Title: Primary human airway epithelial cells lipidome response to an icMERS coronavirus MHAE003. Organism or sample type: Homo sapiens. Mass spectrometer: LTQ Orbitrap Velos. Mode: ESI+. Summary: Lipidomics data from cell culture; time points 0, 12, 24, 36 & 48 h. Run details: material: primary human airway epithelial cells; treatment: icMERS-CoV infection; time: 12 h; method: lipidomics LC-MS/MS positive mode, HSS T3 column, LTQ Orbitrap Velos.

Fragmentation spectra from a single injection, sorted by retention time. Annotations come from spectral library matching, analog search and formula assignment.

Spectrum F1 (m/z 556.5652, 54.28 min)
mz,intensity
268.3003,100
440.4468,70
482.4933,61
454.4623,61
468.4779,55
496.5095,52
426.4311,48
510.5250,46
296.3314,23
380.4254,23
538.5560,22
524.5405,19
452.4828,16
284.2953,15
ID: Ion C35H74NO3+, likely [M+H]+ of C35H73NO3; structure open. (p = 0.83).
Fragment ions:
- 268.3003 = C18H38N+
- 284.2953 = C18H38NO+
- 296.3314 = C20H42N+
- 380.4254 = C26H54N+
- 426.4311 = C27H56NO2+
- 440.4468 = C28H58NO2+
- 452.4828 = C30H62NO+
- 454.4623 = C29H60NO2+
- 468.4779 = C30H62NO2+ (loss of C5H12O)
- 482.4933 = C31H64NO2+ (loss of C4H10O)
- 496.5095 = C32H66NO2+ (loss of C3H8O)
- 510.5250 = C33H68NO2+ (loss of C2H6O)
- 524.5405 = C34H70NO2+ (loss of CH4O)
- 538.5560 = C35H72NO2+ (loss of H2O)

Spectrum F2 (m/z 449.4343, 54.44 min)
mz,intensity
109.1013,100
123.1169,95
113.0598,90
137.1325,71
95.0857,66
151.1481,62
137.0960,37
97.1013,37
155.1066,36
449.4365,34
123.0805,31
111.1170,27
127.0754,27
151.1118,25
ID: Formula only (level 4): ion C30H57O2+; adduct uncertain.
Fragment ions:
- 95.0857 = C7H11+
- 97.1013 = C7H13+
- 109.1013 = C8H13+
- 111.1170 = C8H15+
- 113.0598 = C6H9O2+
- 123.0805 = C8H11O+
- 123.1169 = C9H15+
- 127.0754 = C7H11O2+
- 137.0960 = C9H13O+
- 137.1325 = C10H17+
- 151.1118 = C10H15O+
- 151.1481 = C11H19+
- 155.1066 = C9H15O2+
- 449.4365 = C30H57O2+ (precursor)

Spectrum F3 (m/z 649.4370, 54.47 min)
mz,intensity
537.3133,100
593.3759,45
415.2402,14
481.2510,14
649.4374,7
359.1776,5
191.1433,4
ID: Ion C41H62O4P+, likely [M+H]+ of C41H61O4P; structure open. (p = 0.99).
Fragment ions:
- 191.1433 = C13H19O+
- 359.1776 = C21H28O3P+
- 415.2402 = C25H36O3P+
- 481.2510 = C29H38O4P+
- 537.3133 = C33H46O4P+
- 593.3759 = C37H54O4P+ (loss of C4H8)
- 649.4374 = C41H62O4P+ (precursor)

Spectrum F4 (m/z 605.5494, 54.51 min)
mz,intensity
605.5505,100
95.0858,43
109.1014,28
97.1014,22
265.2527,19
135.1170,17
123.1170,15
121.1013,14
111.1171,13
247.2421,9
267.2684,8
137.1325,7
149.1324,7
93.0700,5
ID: Ion formula C39H73O4+; adduct and structure open. (p = 1.00).
Fragment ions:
- 93.0700 = C7H9+
- 95.0858 = C7H11+
- 97.1014 = C7H13+
- 109.1014 = C8H13+
- 111.1171 = C8H15+
- 121.1013 = C9H13+
- 123.1170 = C9H15+
- 135.1170 = C10H15+
- 137.1325 = C10H17+
- 149.1324 = C11H17+
- 247.2421 = C18H31+
- 265.2527 = C18H33O+
- 267.2684 = C18H35O+
- 605.5505 = C39H73O4+ (precursor)

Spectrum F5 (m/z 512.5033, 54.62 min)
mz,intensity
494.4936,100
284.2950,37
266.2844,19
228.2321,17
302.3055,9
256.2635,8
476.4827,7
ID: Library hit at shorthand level: Cer 32:0;O2 | C32H65NO3 | [M+H]+.
Fragment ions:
- 228.2321 = C14H30NO+
- 256.2635 = C16H34NO+
- 266.2844 = C18H36N+
- 284.2950 = C18H38NO+
- 302.3055 = C18H40NO2+
- 476.4827 = C32H62NO+ (loss of 2 H2O)
- 494.4936 = C32H64NO2+ (loss of H2O)

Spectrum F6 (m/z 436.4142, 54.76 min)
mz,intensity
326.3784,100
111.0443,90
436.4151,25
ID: Ion C28H54NO2+, likely [M+H]+ of C28H53NO2; structure open. (p = 0.97).
Fragment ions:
- 111.0443 = C6H7O2+
- 326.3784 = C22H48N+
- 436.4151 = C28H54NO2+ (precursor)
Ranked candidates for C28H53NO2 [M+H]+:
- CCCCCCCCCCCCCCCCCCCCCCNCc1ccc(CO)o1 (in silico) 0.23
- something else 0.77

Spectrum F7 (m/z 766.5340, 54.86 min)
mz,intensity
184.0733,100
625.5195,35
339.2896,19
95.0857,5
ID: Ion formula C43H77NO8P+; adduct and structure open. (p = 1.00).
Fragment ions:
- 95.0857 = C7H11+
- 184.0733 = C5H15NO4P+
- 339.2896 = C21H39O3+
- 625.5195 = C41H69O4+

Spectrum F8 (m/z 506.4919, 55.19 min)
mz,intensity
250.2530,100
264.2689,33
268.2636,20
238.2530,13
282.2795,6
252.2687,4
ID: Level 3: Cer 33:1;O2 | C33H65NO3 | [M+H-H2O]+. Sum composition; the individual chains are not resolved.
Fragment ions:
- 238.2530 = C16H32N+
- 250.2530 = C17H32N+
- 252.2687 = C17H34N+
- 264.2689 = C18H34N+
- 268.2636 = C17H34NO+
- 282.2795 = C18H36NO+

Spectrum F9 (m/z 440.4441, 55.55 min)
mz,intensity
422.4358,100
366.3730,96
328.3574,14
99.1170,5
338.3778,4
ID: Ion formula probably C28H58NO2+. (p = 0.89).
Fragment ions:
- 99.1170 = C7H15+
- 328.3574 = C21H46NO+
- 338.3778 = C23H48N+
- 366.3730 = C24H48NO+ (loss of C4H10O)
- 422.4358 = C28H56NO+ (loss of H2O)

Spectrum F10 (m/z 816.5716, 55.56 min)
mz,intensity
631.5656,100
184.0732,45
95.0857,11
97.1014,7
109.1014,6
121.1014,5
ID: PS 38:2, C44H82NO10P, [M+H]+; phosphatidylserine by its class-specific fragments. Sum composition; the individual chains are not resolved.
Fragment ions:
- 95.0857 = C7H11+
- 97.1014 = C7H13+
- 109.1014 = C8H13+
- 121.1014 = C9H13+
- 631.5656 = C41H75O4+

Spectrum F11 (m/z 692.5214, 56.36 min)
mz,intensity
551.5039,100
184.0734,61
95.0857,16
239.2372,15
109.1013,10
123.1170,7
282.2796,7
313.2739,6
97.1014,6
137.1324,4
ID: Ion formula C37H75NO8P+; adduct and structure open. Class: Glycerophospholipids. (p = 1.00).
Fragment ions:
- 95.0857 = C7H11+
- 97.1014 = C7H13+
- 109.1013 = C8H13+
- 123.1170 = C9H15+
- 137.1324 = C10H17+
- 184.0734 = C5H15NO4P+
- 239.2372 = C16H31O+
- 282.2796 = C18H36NO+
- 313.2739 = C19H37O3+
- 551.5039 = C35H67O4+

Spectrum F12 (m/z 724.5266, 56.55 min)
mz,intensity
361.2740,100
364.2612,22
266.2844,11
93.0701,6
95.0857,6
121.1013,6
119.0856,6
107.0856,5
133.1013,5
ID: Ion formula C41H75NO7P+; adduct and structure open. Class: Glycerophospholipids. (p = 1.00).
Fragment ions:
- 93.0701 = C7H9+
- 95.0857 = C7H11+
- 107.0856 = C8H11+
- 119.0856 = C9H11+
- 121.1013 = C9H13+
- 133.1013 = C10H13+
- 266.2844 = C18H36N+
- 361.2740 = C23H37O3+
- 364.2612 = C18H39NO4P+

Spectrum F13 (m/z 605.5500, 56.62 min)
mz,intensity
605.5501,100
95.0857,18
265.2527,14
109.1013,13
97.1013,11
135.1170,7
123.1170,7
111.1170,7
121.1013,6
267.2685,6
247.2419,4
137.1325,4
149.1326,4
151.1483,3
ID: Ion C39H73O4+, likely [M+H-H2O]+ of C39H74O5; structure open. (p = 0.95).
Fragment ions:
- 95.0857 = C7H11+
- 97.1013 = C7H13+
- 109.1013 = C8H13+
- 111.1170 = C8H15+
- 121.1013 = C9H13+
- 123.1170 = C9H15+
- 135.1170 = C10H15+
- 137.1325 = C10H17+
- 149.1326 = C11H17+
- 151.1483 = C11H19+
- 247.2419 = C18H31+
- 265.2527 = C18H33O+
- 267.2685 = C18H35O+
- 605.5501 = C39H73O4+ (precursor)

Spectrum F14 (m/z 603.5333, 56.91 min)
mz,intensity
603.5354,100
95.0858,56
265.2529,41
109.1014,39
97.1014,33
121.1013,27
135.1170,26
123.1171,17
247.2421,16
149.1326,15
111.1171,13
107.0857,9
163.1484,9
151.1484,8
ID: Ion C39H71O4+, likely [M+H-H2O]+ of C39H72O5; structure open. (p = 0.96).
Fragment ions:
- 95.0858 = C7H11+
- 97.1014 = C7H13+
- 107.0857 = C8H11+
- 109.1014 = C8H13+
- 111.1171 = C8H15+
- 121.1013 = C9H13+
- 123.1171 = C9H15+
- 135.1170 = C10H15+
- 149.1326 = C11H17+
- 151.1484 = C11H19+
- 163.1484 = C12H19+
- 247.2421 = C18H31+
- 265.2529 = C18H33O+
- 603.5354 = C39H71O4+ (precursor)

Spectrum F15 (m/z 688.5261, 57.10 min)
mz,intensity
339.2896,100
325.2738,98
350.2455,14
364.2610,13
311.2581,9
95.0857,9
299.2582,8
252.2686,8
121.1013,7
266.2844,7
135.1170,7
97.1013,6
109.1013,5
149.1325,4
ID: Ion C38H75NO7P+, likely [M+H]+ of C38H74NO7P; structure open. (p = 0.99).
Fragment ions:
- 95.0857 = C7H11+
- 97.1013 = C7H13+
- 109.1013 = C8H13+
- 121.1013 = C9H13+
- 135.1170 = C10H15+
- 149.1325 = C11H17+
- 252.2686 = C17H34N+
- 266.2844 = C18H36N+
- 299.2582 = C18H35O3+
- 311.2581 = C19H35O3+
- 325.2738 = C20H37O3+
- 339.2896 = C21H39O3+
- 350.2455 = C17H37NO4P+
- 364.2610 = C18H39NO4P+

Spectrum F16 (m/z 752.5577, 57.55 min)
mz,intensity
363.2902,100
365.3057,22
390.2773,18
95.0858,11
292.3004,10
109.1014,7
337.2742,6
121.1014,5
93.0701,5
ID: Ion formula C43H79NO7P+; adduct and structure open. (p = 0.99).
Fragment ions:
- 93.0701 = C7H9+
- 95.0858 = C7H11+
- 109.1014 = C8H13+
- 121.1014 = C9H13+
- 292.3004 = C20H38N+
- 337.2742 = C21H37O3+
- 363.2902 = C23H39O3+
- 365.3057 = C23H41O3+

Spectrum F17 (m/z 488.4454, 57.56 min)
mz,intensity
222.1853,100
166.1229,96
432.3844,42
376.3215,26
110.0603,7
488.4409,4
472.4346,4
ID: Ion C32H58NO2+, likely [M+H]+ of C32H57NO2; structure open. Class: Benzene and substituted derivatives. (p = 0.99).
Fragment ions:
- 110.0603 = C6H8NO+
- 166.1229 = C10H16NO+
- 222.1853 = C14H24NO+
- 376.3215 = C24H42NO2+
- 432.3844 = C28H50NO2+ (loss of C4H8)
- 488.4409 = C32H58NO2+ (precursor)
Ranked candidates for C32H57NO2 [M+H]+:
- CCCCCCCCCCCCCCCCCC(=O)Nc1cc(C(C)(C)C)cc(C(C)(C)C)c1O (in silico) 0.15
- N-(3,5-ditert-butyl-4-hydroxyphenyl)octadecanamide, CCCCCCCCCCCCCCCCCC(=O)Nc1cc(C(C)(C)C)c(O)c(C(C)(C)C)c1 0.09
- something else 0.76

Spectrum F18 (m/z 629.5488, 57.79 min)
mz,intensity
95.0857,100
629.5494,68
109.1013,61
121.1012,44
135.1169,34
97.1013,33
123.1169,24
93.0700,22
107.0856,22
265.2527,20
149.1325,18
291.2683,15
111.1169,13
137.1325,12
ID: Ion formula probably C41H73O4+.
Fragment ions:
- 93.0700 = C7H9+
- 95.0857 = C7H11+
- 97.1013 = C7H13+
- 107.0856 = C8H11+
- 109.1013 = C8H13+
- 111.1169 = C8H15+
- 121.1012 = C9H13+
- 123.1169 = C9H15+
- 135.1169 = C10H15+
- 137.1325 = C10H17+
- 149.1325 = C11H17+
- 265.2527 = C18H33O+
- 291.2683 = C20H35O+
- 629.5494 = C41H73O4+ (precursor)

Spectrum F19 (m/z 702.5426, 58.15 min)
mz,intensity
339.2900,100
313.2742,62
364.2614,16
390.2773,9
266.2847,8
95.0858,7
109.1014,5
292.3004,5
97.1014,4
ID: Ion formula C39H77NO7P+; adduct and structure open. (p = 0.99).
Fragment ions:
- 95.0858 = C7H11+
- 97.1014 = C7H13+
- 109.1014 = C8H13+
- 266.2847 = C18H36N+
- 292.3004 = C20H38N+
- 313.2742 = C19H37O3+
- 339.2900 = C21H39O3+
- 390.2773 = C20H41NO4P+

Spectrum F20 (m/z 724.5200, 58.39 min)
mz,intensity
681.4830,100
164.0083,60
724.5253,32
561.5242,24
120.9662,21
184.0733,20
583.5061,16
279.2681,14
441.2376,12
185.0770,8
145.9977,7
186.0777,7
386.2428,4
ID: Ion formula C39H76NNaO7P+; adduct and structure open. (p = 0.97).
Fragment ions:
- 145.9977 = C2H6NNaO3P+
- 164.0083 = C2H8NNaO4P+
- 279.2681 = C19H35O+
- 386.2428 = C18H38NNaO4P+
- 441.2376 = C21H39NaO6P+
- 583.5061 = C37H68NaO3+
- 681.4830 = C37H71NaO7P+ (loss of C2H5N)
- 724.5253 = C39H76NNaO7P+ (precursor)

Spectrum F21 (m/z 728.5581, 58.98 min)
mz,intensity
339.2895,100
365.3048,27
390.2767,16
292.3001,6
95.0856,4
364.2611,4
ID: Ion C41H79NO7P+, likely [M+H]+ of C41H78NO7P; structure open. (p = 0.96).
Fragment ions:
- 95.0856 = C7H11+
- 292.3001 = C20H38N+
- 339.2895 = C21H39O3+
- 364.2611 = C18H39NO4P+
- 365.3048 = C23H41O3+
- 390.2767 = C20H41NO4P+

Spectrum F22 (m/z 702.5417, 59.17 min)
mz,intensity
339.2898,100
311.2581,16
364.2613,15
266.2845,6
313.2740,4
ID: Ion C39H77NO7P+, likely [M+H]+ of C39H76NO7P; structure open. (p = 0.99).
Fragment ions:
- 266.2845 = C18H36N+
- 311.2581 = C19H35O3+
- 313.2740 = C19H37O3+
- 339.2898 = C21H39O3+
- 364.2613 = C18H39NO4P+

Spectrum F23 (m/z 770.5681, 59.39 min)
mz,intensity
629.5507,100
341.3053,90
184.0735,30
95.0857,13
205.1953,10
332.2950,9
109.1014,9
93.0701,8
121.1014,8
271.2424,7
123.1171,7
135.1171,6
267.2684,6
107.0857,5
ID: Ion formula C43H81NO8P+; adduct and structure open. (p = 1.00).
Fragment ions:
- 93.0701 = C7H9+
- 95.0857 = C7H11+
- 107.0857 = C8H11+
- 109.1014 = C8H13+
- 121.1014 = C9H13+
- 123.1171 = C9H15+
- 135.1171 = C10H15+
- 184.0735 = C5H15NO4P+
- 205.1953 = C15H25+
- 267.2684 = C18H35O+
- 271.2424 = C20H31+
- 332.2950 = C22H38NO+
- 341.3053 = C21H41O3+
- 629.5507 = C41H73O4+

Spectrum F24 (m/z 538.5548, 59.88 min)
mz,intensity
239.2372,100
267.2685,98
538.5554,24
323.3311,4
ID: Ion formula C35H72NO2+; adduct and structure open. (p = 0.93).
Fragment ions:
- 239.2372 = C16H31O+
- 267.2685 = C18H35O+
- 323.3311 = C22H43O+
- 538.5554 = C35H72NO2+ (precursor)

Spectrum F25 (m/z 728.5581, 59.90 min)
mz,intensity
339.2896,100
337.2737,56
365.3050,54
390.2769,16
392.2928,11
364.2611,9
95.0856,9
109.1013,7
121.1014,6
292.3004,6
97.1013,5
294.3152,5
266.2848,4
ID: Ion C41H79NO7P+, likely [M+H]+ of C41H78NO7P; structure open. (p = 1.00).
Fragment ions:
- 95.0856 = C7H11+
- 97.1013 = C7H13+
- 109.1013 = C8H13+
- 121.1014 = C9H13+
- 266.2848 = C18H36N+
- 292.3004 = C20H38N+
- 294.3152 = C20H40N+
- 337.2737 = C21H37O3+
- 339.2896 = C21H39O3+
- 364.2611 = C18H39NO4P+
- 365.3050 = C23H41O3+

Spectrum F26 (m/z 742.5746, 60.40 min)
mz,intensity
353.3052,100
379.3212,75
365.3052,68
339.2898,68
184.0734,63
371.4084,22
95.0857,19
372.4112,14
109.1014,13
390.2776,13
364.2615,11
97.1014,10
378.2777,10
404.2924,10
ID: Ion formula C42H81NO7P+; adduct and structure open. (p = 0.96).
Fragment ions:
- 95.0857 = C7H11+
- 97.1014 = C7H13+
- 109.1014 = C8H13+
- 184.0734 = C5H15NO4P+
- 339.2898 = C21H39O3+
- 353.3052 = C22H41O3+
- 365.3052 = C23H41O3+
- 379.3212 = C24H43O3+
- 404.2924 = C21H43NO4P+

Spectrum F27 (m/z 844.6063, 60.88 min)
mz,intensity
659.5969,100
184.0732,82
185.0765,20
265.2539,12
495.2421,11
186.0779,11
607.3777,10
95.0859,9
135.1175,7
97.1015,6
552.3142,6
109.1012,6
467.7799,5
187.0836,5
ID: phosphatidylserine; PS 40:2; C46H86NO10P; [M+H]+.
Fragment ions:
- 95.0859 = C7H11+
- 97.1015 = C7H13+
- 109.1012 = C8H13+
- 135.1175 = C10H15+
- 265.2539 = C18H33O+
- 659.5969 = C43H79O4+

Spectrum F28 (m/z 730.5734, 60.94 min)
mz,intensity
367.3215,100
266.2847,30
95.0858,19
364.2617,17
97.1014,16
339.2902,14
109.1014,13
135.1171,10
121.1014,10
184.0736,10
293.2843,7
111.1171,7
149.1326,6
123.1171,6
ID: Ion formula C41H81NO7P+; adduct and structure open. (p = 0.99).
Fragment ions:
- 95.0858 = C7H11+
- 97.1014 = C7H13+
- 109.1014 = C8H13+
- 111.1171 = C8H15+
- 121.1014 = C9H13+
- 123.1171 = C9H15+
- 135.1171 = C10H15+
- 149.1326 = C11H17+
- 184.0736 = C5H15NO4P+
- 266.2847 = C18H36N+
- 293.2843 = C20H37O+
- 339.2902 = C21H39O3+
- 367.3215 = C23H43O3+

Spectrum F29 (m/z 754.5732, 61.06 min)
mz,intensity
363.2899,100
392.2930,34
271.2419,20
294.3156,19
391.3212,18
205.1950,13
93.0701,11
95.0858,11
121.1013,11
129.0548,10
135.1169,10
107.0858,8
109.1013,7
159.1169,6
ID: Ion formula C43H81NO7P+; adduct and structure open. (p = 1.00).
Fragment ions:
- 93.0701 = C7H9+
- 95.0858 = C7H11+
- 107.0858 = C8H11+
- 109.1013 = C8H13+
- 121.1013 = C9H13+
- 129.0548 = C6H9O3+
- 135.1169 = C10H15+
- 159.1169 = C12H15+
- 205.1950 = C15H25+
- 271.2419 = C20H31+
- 294.3156 = C20H40N+
- 363.2899 = C23H39O3+
- 391.3212 = C25H43O3+

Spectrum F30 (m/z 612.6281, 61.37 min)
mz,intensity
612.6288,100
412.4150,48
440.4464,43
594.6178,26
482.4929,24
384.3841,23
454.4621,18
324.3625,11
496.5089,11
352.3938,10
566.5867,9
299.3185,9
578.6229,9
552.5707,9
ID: Ion C39H82NO3+; neutral C39H81NO3, RDBE 0; structure open.
Fragment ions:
- 324.3625 = C22H46N+
- 352.3938 = C24H50N+
- 384.3841 = C24H50NO2+
- 412.4150 = C26H54NO2+
- 440.4464 = C28H58NO2+
- 454.4621 = C29H60NO2+
- 482.4929 = C31H64NO2+
- 496.5089 = C32H66NO2+
- 552.5707 = C36H74NO2+ (loss of C3H8O)
- 566.5867 = C37H76NO2+ (loss of C2H6O)
- 594.6178 = C39H80NO2+ (loss of H2O)
- 612.6288 = C39H82NO3+ (precursor)

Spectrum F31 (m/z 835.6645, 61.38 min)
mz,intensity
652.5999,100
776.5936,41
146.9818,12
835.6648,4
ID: Lipid SM 42:2;O2 (C47H93N2O6P, [M+Na]+); chains and positions are not fixed. (p = 0.95).
Fragment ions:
- 146.9818 = C2H5NaO4P+
- 776.5936 = C44H84NNaO6P+ (loss of C3H9N)
- 835.6648 = C47H93N2NaO6P+ (precursor)

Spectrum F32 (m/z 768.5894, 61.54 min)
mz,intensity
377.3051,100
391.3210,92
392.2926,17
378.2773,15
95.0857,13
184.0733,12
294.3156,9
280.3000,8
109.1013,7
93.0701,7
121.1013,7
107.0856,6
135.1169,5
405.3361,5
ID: Ion formula C44H83NO7P+; adduct and structure open. (p = 0.98).
Fragment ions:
- 93.0701 = C7H9+
- 95.0857 = C7H11+
- 107.0856 = C8H11+
- 109.1013 = C8H13+
- 121.1013 = C9H13+
- 135.1169 = C10H15+
- 184.0733 = C5H15NO4P+
- 280.3000 = C19H38N+
- 294.3156 = C20H40N+
- 377.3051 = C24H41O3+
- 391.3210 = C25H43O3+
- 405.3361 = C26H45O3+

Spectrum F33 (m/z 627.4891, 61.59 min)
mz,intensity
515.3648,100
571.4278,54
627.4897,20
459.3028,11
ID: Ion C40H68O3P+, likely [M+H]+ of C40H67O3P; structure open. (p = 0.97).
Fragment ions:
- 459.3028 = C28H44O3P+
- 515.3648 = C32H52O3P+
- 571.4278 = C36H60O3P+ (loss of C4H8)
- 627.4897 = C40H68O3P+ (precursor)
